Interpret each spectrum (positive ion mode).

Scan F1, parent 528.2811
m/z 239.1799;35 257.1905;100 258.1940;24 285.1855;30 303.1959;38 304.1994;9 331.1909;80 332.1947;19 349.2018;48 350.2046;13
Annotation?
C26H42NO10+; most likely C26H38O10 as [M+NH4]+. No structure assigned. Likely class: Prenol lipids. (p = 0.99). Retention time: 13.7 min.
Annotated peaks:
  349.2018 C20H29O5+
  285.1855 C19H25O2+
  257.1905 C18H25O+
  239.1799 C18H23+

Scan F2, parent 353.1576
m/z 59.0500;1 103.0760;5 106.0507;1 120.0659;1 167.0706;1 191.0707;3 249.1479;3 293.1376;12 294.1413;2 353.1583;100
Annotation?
C16H26NaO7+; most likely C16H26O7 as [M+Na]+. No structure assigned. (p = 0.91). Retention time: 13.7 min.
Annotated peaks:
  353.1583 C16H26NaO7+ precursor
  293.1376 C14H22NaO5+
  249.1479 C13H22NaO3+
  191.0707 C11H11O3+
  167.0706 C9H11O3+
  103.0760 C5H11O2+
  59.0500 C3H7O+

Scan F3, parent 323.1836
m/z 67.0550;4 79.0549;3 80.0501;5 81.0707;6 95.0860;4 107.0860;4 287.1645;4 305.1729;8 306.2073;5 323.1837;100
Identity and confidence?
C16H28NaO5+; most likely C16H28O5 as [M+Na]+. No structure assigned. (p = 0.91). Retention time: 13.7 min.
Annotated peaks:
  323.1837 C16H28NaO5+ precursor
  305.1729 C16H26NaO4+
  107.0860 C8H11+
  95.0860 C7H11+
  81.0707 C6H9+
  79.0549 C6H7+
  67.0550 C5H7+

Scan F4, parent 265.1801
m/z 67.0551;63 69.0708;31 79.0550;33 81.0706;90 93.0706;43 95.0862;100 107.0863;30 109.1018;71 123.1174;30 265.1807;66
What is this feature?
The ion is C16H25O3+. (p = 1.00). Retention time: 13.7 min.
Annotated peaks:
  265.1807 C16H25O3+ precursor
  123.1174 C9H15+
  109.1018 C8H13+
  107.0863 C8H11+
  95.0862 C7H11+
  93.0706 C7H9+
  81.0706 C6H9+
  79.0550 C6H7+
  69.0708 C5H9+
  67.0551 C5H7+

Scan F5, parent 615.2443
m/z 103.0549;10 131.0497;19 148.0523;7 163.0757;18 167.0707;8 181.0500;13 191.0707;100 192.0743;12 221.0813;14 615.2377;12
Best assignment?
C32H39O12+; most likely C32H38O12 as [M+H]+. No structure assigned. Likely class: Furanoid lignans. (p = 0.98). Retention time: 13.7 min.
Annotated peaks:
  221.0813 C12H13O4+
  191.0707 C11H11O3+
  181.0500 C9H9O4+
  167.0707 C9H11O3+
  163.0757 C10H11O2+
  131.0497 C9H7O+
  103.0549 C8H7+
Structure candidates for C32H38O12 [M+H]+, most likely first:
  0.18 buddlenol C, COc1cc(C(O)C(CO)Oc2c(OC)cc(C3OCC4C(c5cc(OC)c(O)c(OC)c5)OCC34)cc2OC)ccc1O
  0.82 none of these

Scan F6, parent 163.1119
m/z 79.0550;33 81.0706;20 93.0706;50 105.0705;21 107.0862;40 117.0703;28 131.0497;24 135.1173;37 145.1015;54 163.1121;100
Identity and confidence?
The ion is C11H15O+. (p = 1.00). Retention time: 13.8 min.
Annotated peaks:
  163.1121 C11H15O+ precursor
  145.1015 C11H13+
  135.1173 C10H15+
  117.0703 C9H9+
  107.0862 C8H11+
  105.0705 C8H9+
  93.0706 C7H9+
  81.0706 C6H9+
  79.0550 C6H7+

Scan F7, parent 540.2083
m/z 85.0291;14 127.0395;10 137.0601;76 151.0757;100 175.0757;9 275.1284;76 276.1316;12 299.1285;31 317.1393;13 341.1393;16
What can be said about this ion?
C25H34NO12+; most likely C25H30O12 as [M+NH4]+. No structure assigned. Likely class: Stilbenes. (p = 0.99). Retention time: 13.8 min.
Annotated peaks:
  341.1393 C20H21O5+
  317.1393 C18H21O5+
  299.1285 C18H19O4+
  275.1284 C16H19O4+
  175.0757 C11H11O2+
  151.0757 C9H11O2+
  137.0601 C8H9O2+
  127.0395 C6H7O3+
  85.0291 C4H5O2+

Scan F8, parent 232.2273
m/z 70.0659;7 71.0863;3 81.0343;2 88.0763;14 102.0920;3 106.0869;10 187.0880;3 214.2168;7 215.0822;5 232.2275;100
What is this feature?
The ion is C13H30NO2+. (p = 1.00). Retention time: 13.8 min.
Annotated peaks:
  232.2275 C13H30NO2+ precursor
  214.2168 C13H28NO+
  71.0863 C5H11+

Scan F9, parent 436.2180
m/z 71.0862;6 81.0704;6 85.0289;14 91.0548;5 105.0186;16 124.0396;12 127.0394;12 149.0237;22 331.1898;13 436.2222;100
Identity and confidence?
The ion is C19H34NO10+. (p = 0.98). Retention time: 13.8 min.
Annotated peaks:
  436.2222 C19H34NO10+ precursor
  149.0237 C8H5O3+
  127.0394 C6H7O3+
  105.0186 C3H5O4+
  91.0548 C7H7+
  85.0289 C4H5O2+
  81.0704 C6H9+
  71.0862 C5H11+

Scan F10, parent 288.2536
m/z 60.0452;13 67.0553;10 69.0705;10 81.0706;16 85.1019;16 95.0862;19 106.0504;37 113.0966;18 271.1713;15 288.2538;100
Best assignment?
Tentative composition C16H34NO3+. (p = 0.65). Retention time: 13.8 min.
Annotated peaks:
  288.2538 C16H34NO3+ precursor
  113.0966 C7H13O+
  106.0504 C3H8NO3+
  95.0862 C7H11+
  85.1019 C6H13+
  81.0706 C6H9+
  69.0705 C5H9+
  67.0553 C5H7+
  60.0452 C2H6NO+

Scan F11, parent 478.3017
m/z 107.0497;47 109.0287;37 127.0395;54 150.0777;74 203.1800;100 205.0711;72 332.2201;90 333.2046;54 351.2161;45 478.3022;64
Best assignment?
The ion is C23H44NO9+. (p = 0.99). Retention time: 13.9 min.
Annotated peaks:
  478.3022 C23H44NO9+ precursor
  205.0711 C8H13O6+
  203.1800 C15H23+
  150.0777 C5H12NO4+
  127.0395 C6H7O3+
  109.0287 C6H5O2+
  107.0497 C7H7O+

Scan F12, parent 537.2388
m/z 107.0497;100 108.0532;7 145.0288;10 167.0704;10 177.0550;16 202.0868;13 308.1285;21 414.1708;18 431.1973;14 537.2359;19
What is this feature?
C33H33N2O5+; most likely C33H32N2O5 as [M+H]+. No structure assigned. (p = 0.91). Retention time: 13.9 min.
Annotated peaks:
  537.2359 C33H33N2O5+ precursor
  414.1708 C26H24NO4+
  202.0868 C12H12NO2+
  177.0550 C10H9O3+
  167.0704 C9H11O3+
  145.0288 C9H5O2+
  107.0497 C7H7O+

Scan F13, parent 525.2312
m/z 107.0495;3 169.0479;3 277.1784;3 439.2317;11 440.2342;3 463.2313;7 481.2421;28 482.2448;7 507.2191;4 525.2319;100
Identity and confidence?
C24H38NaO11+; most likely C24H38O11 as [M+Na]+. No structure assigned. Likely class: Prenol lipids. (p = 0.98). Retention time: 13.9 min.
Annotated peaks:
  525.2319 C24H38NaO11+ precursor
  481.2421 C23H38NaO9+
  463.2313 C23H36NaO8+
  439.2317 C21H36NaO8+
  277.1784 C15H26NaO3+
  169.0479 C6H10NaO4+
  107.0495 C7H7O+

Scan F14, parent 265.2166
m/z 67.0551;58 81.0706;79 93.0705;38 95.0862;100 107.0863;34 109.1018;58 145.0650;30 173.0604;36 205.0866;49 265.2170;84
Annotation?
The ion is C17H29O2+. Likely class: Fatty Acyls. (p = 1.00). Retention time: 14.0 min.
Annotated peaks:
  265.2170 C17H29O2+ precursor
  109.1018 C8H13+
  107.0863 C8H11+
  95.0862 C7H11+
  93.0705 C7H9+
  81.0706 C6H9+
  67.0551 C5H7+

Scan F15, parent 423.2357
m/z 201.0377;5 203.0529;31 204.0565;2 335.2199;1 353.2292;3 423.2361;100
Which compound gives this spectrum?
C21H36NaO7+; most likely C21H36O7 as [M+Na]+. No structure assigned. (p = 0.94). Retention time: 14.0 min.
Annotated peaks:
  423.2361 C21H36NaO7+ precursor
  203.0529 C6H12NaO6+
  201.0377 C6H10NaO6+

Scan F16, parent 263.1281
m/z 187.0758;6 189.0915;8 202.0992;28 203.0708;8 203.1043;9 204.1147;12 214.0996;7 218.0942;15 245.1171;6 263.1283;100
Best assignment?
The ion is C15H19O4+. (p = 1.00). Retention time: 14.1 min.
Annotated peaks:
  263.1283 C15H19O4+ precursor
  218.0942 C13H14O3+•
  214.0996 C14H14O2+•
  204.1147 C13H16O2+•
  203.0708 C12H11O3+
  202.0992 C13H14O2+•
  189.0915 C12H13O2+
  187.0758 C12H11O2+

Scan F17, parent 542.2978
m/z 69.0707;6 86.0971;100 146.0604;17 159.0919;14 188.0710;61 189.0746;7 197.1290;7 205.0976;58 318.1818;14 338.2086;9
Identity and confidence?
C28H40N5O6+; most likely C28H39N5O6 as [M+H]+. No structure assigned. Likely class: Polypeptides. (p = 0.99). Retention time: 14.1 min.
Annotated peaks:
  338.2086 C17H28N3O4+
  318.1818 C17H24N3O3+
  205.0976 C11H13N2O2+
  197.1290 C10H17N2O2+
  188.0710 C11H10NO2+
  159.0919 C10H11N2+
  146.0604 C9H8NO+
  86.0971 C5H12N+
  69.0707 C5H9+

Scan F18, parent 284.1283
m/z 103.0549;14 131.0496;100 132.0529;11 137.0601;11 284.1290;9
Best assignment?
The ion is C17H18NO3+. Likely class: Cinnamic acids and derivatives. (p = 1.00). Retention time: 14.1 min.
Annotated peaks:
  284.1290 C17H18NO3+ precursor
  137.0601 C8H9O2+
  131.0496 C9H7O+
  103.0549 C8H7+

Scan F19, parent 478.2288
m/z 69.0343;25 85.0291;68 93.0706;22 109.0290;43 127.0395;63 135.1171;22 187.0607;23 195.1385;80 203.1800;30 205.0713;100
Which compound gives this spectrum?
C21H36NO11+; most likely C21H32O11 as [M+NH4]+. No structure assigned. (p = 0.99). Retention time: 14.2 min.
Annotated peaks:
  205.0713 C8H13O6+
  203.1800 C15H23+
  195.1385 C12H19O2+
  187.0607 C8H11O5+
  135.1171 C10H15+
  127.0395 C6H7O3+
  109.0290 C6H5O2+
  93.0706 C7H9+
  85.0291 C4H5O2+
  69.0343 C4H5O+

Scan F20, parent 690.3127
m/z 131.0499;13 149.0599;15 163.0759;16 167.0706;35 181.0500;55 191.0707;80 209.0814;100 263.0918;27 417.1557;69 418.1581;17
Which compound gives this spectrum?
C35H48NO13+; most likely C35H44O13 as [M+NH4]+. No structure assigned. (p = 0.99). Retention time: 14.2 min.
Annotated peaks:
  417.1557 C22H25O8+
  263.0918 C14H15O5+
  209.0814 C11H13O4+
  191.0707 C11H11O3+
  181.0500 C9H9O4+
  167.0706 C9H11O3+
  163.0759 C10H11O2+
  149.0599 C9H9O2+
  131.0499 C9H7O+

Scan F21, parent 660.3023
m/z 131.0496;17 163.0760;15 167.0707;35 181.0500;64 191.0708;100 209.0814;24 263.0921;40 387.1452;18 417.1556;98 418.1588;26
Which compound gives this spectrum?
C34H46NO12+; most likely C34H42O12 as [M+NH4]+. No structure assigned. Likely class: Furanoid lignans. (p = 0.99). Retention time: 14.4 min.
Annotated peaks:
  417.1556 C22H25O8+
  387.1452 C21H23O7+
  263.0921 C14H15O5+
  209.0814 C11H13O4+
  191.0708 C11H11O3+
  181.0500 C9H9O4+
  167.0707 C9H11O3+
  163.0760 C10H11O2+
  131.0496 C9H7O+
Structure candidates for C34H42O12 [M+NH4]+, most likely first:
  0.10 CCOC(c1ccc(O)c(OC)c1)C(CO)Oc1c(OC)cc(C2OCC3C(c4cc(OC)c(O)c(OC)c4)OCC23)cc1OC (in silico)
  0.90 none of these

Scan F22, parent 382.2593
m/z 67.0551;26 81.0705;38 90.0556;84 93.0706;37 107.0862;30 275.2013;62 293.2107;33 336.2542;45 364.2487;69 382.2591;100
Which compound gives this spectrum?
The ion is C21H36NO5+. (p = 1.00). Retention time: 14.4 min.
Annotated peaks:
  382.2591 C21H36NO5+ precursor
  336.2542 C20H34NO3+
  275.2013 C18H27O2+
  107.0862 C8H11+
  93.0706 C7H9+
  90.0556 C3H8NO2+
  81.0705 C6H9+
  67.0551 C5H7+

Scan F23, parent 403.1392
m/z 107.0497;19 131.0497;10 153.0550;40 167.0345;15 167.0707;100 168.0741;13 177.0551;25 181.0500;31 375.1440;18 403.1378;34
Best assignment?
The ion is C21H23O8+. (p = 1.00). Retention time: 14.4 min.
Annotated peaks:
  403.1378 C21H23O8+ precursor
  181.0500 C9H9O4+
  177.0551 C10H9O3+
  167.0707 C9H11O3+
  167.0345 C8H7O4+
  153.0550 C8H9O3+
  131.0497 C9H7O+
  107.0497 C7H7O+

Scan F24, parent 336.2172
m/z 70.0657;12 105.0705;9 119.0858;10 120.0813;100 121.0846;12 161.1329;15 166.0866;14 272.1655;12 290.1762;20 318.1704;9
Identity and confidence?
C19H30NO4+; most likely C19H29NO4 as [M+H]+. No structure assigned. Likely class: Carboxylic acids and derivatives. (p = 0.96). Retention time: 14.4 min.
Annotated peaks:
  290.1762 C17H24NO3+
  272.1655 C17H22NO2+
  166.0866 C9H12NO2+
  161.1329 C12H17+
  120.0813 C8H10N+
  119.0858 C9H11+
  105.0705 C8H9+
  70.0657 C4H8N+
Structure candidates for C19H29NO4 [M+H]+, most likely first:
  0.07 O=C(CCCCCCCCCO)NC(Cc1ccccc1)C(=O)O (in silico)
  0.03 C10:0 N-Acyl Tyrosine, CCCCCCCCCC(=O)NC(Cc1ccc(O)cc1)C(=O)O
  0.90 none of these

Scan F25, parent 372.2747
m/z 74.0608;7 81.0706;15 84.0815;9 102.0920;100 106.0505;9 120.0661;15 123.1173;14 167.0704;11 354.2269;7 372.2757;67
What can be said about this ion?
The ion is C20H38NO5+. (p = 0.99). Retention time: 14.4 min.
Annotated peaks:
  372.2757 C20H38NO5+ precursor
  167.0704 C9H11O3+
  123.1173 C9H15+
  120.0661 C4H10NO3+
  106.0505 C3H8NO3+
  102.0920 C5H12NO+
  84.0815 C5H10N+
  81.0706 C6H9+
  74.0608 C3H8NO+

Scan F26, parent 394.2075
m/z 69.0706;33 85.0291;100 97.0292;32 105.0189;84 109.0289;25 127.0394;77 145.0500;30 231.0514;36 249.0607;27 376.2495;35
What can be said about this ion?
The ion is C17H32NO9+. (p = 1.00). Retention time: 14.4 min.
Annotated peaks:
  145.0500 C6H9O4+
  127.0394 C6H7O3+
  109.0289 C6H5O2+
  105.0189 C3H5O4+
  97.0292 C5H5O2+
  85.0291 C4H5O2+
  69.0706 C5H9+

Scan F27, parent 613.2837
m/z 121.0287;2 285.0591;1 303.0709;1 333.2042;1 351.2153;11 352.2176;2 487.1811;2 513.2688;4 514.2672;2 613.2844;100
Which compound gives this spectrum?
C28H46NaO13+; most likely C28H46O13 as [M+Na]+. No structure assigned. (p = 0.95). Retention time: 14.5 min.
Annotated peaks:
  613.2844 C28H46NaO13+ precursor
  513.2688 C24H42NaO10+
  487.1811 C20H32NaO12+
  351.2153 C18H32NaO5+
  303.0709 C10H16NaO9+
  285.0591 C10H14NaO8+
  121.0287 C7H5O2+

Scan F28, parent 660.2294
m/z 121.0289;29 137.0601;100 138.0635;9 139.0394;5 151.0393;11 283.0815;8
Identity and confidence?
C32H38NO14+; most likely C32H34O14 as [M+NH4]+. No structure assigned. (p = 0.98). Retention time: 14.5 min.
Annotated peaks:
  151.0393 C8H7O3+
  139.0394 C7H7O3+
  137.0601 C8H9O2+
  121.0289 C7H5O2+

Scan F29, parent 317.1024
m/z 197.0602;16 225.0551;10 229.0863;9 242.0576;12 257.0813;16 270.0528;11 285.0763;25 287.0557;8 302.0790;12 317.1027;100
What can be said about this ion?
C17H17O6+; most likely C17H16O6 as [M+H]+. No structure assigned. (p = 0.92). Retention time: 14.5 min.
Annotated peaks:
  317.1027 C17H17O6+ precursor
  302.0790 C16H14O6+•
  287.0557 C15H11O6+
  285.0763 C16H13O5+
  270.0528 C15H10O5+•
  257.0813 C15H13O4+
  242.0576 C14H10O4+•
  229.0863 C14H13O3+
  225.0551 C14H9O3+
  197.0602 C13H9O2+

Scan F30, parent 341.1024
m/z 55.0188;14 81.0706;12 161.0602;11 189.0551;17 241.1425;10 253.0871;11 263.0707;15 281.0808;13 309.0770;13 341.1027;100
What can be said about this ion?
The ion is C19H17O6+. (p = 1.00). Retention time: 14.5 min.
Annotated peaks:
  341.1027 C19H17O6+ precursor
  309.0770 C18H13O5+
  263.0707 C17H11O3+
  253.0871 C16H13O3+
  189.0551 C11H9O3+
  161.0602 C10H9O2+
  81.0706 C6H9+
  55.0188 C3H3O+

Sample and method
Species: Cyrtopodium glutiniferum
MS platform: Q Exactive Plus
Preparation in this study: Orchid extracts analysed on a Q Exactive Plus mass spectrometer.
Study design: Extracts of the orchid Cyrtopodium glutiniferum from the Brazilian Atlantic Forest were profiled by LC-MS for bioprospecting of potentially therapeutic compounds. Runs come from two sample groups, each with three samples injected in triplicate.
Data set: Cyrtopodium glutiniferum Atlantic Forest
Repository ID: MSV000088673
